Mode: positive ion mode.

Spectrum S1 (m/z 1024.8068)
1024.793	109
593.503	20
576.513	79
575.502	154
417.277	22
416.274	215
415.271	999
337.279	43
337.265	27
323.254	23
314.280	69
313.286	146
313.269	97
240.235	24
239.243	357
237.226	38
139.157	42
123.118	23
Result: Ion C59H110NO12+, likely [M+NH4]+ of C59H106O12; structure open. Elutes at 6.4 min. Collision energy 20.
Assigned peaks: 1024.793: C59H110NO12+ (precursor); 575.502: C37H67O4+; 415.271: C22H39O7+; 313.286: C23H37+
Ranked candidates for C59H106O12 [M+NH4]+: CCCCCC=CCC=CCCCCCCCC(=O)OCC(COC1OC(C(=O)O)C(O)C(O)C1OC(=O)CCCCCCCCCCCCCCC)OC(=O)CCCCCCCCCCCCCCC (0.50); CCCCCC=CCC=CCCCCCCCC(=O)OC(COC(=O)CCCCCCCCCCCCCCC)COC1OC(C(=O)O)C(O)C(O)C1OC(=O)CCCCCCCCCCCCCCC (in silico) (0.03); none of these (0.47)

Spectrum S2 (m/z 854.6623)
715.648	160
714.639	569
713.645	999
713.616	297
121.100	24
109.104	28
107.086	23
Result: phosphatidylethanolamine; PE 44:3; C49H92NO8P; [M+H]+. Only the total of carbons and double bonds is known. Elutes at 6.2 min. Collision energy 20.
Assigned peaks: 713.645: C47H85O4+

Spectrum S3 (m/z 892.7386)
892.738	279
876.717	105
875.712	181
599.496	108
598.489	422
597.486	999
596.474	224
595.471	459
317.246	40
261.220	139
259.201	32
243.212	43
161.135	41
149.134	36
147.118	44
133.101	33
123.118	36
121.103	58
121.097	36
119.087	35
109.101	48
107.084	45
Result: Ion formula C57H98NO6+; adduct and structure open. Likely class: Glycerolipids. Elutes at 7.4 min. Collision energy 20.
Assigned peaks: 892.738: C57H98NO6+ (precursor); 875.712: C57H95O6+ loss of NH3; 597.486: C39H65O4+; 595.471: C39H63O4+; 261.220: C18H29O+; 243.212: C18H27+; 147.118: C11H15+; 109.101: C8H13+; 107.084: C8H11+

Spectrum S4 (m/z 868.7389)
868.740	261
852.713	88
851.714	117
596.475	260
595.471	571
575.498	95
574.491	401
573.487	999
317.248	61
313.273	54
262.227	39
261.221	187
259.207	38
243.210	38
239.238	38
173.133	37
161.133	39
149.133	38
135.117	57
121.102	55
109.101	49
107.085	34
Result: Level 3: TG 52:6 | C55H94O6 | [M+NH4]+. Elutes at 7.6 min. Collision energy 20.
Assigned peaks: 868.740: C55H98NO6+ (precursor); 852.713: C54H94NO6+ loss of CH4; 851.714: C55H95O6+ loss of NH3; 595.471: C39H63O4+; 575.498: C37H67O4+; 573.487: C37H65O4+; 317.248: C21H33O2+; 313.273: C19H37O3+; 261.221: C18H29O+; 135.117: C10H15+; 121.102: C9H13+; 109.101: C8H13+

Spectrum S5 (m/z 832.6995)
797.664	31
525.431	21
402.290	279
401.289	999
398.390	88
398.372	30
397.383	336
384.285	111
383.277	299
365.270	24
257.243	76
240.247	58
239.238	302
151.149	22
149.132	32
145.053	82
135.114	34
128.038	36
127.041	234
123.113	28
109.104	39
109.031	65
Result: Ion C51H94NO7+, likely [M+NH4]+ of C51H90O7; structure open. Likely class: Steroids and steroid derivatives. Elutes at 6.2 min. Collision energy 20.
Assigned peaks: 401.289: C22H41O6+; 397.383: C29H49+; 239.238: C16H31O+; 127.041: C6H7O3+
Ranked candidates for C51H90O7 [M+NH4]+: CCC(CCC(C)C1CCC2C3CC=C4CC(OC5OC(COC(=O)CCCCCCCCCCCCC(C)C)C(O)C(O)C5O)CCC4(C)C3CCC12C)C(C)C (0.06); CCCCCCCCCCCCCCCC(=O)OC1C(OC2CCC3(C)C(=CCC4C3CCC3(C)C(C(C)CCC(CC)C(C)C)CCC43)C2)OC(CO)C(O)C1O (0.05); CCCCCCCCCCCCCCCC(=O)OC1C(CO)OC(OC2CCC3(C)C(=CCC4C3CCC3(C)C(C(C)CCC(CC)C(C)C)CCC43)C2)C(O)C1O (0.04); CCCCCCCCCCCCCCCC(=O)OCC1OC(OC2C=C3CCC4C(CCC5(C)C(C(C)CCC(CC)C(C)C)CCC45)C3(C)CC2)C(O)C(O)C1O (in silico) (0.03); none of these (0.82)

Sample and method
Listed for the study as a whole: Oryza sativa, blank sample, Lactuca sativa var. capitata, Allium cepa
Mass spectrometer: Waters Xevo G2 Q-Tof
Sample metadata: tissue: pericarp; organism: Cucurbita pepo var. melopepo
Dataset: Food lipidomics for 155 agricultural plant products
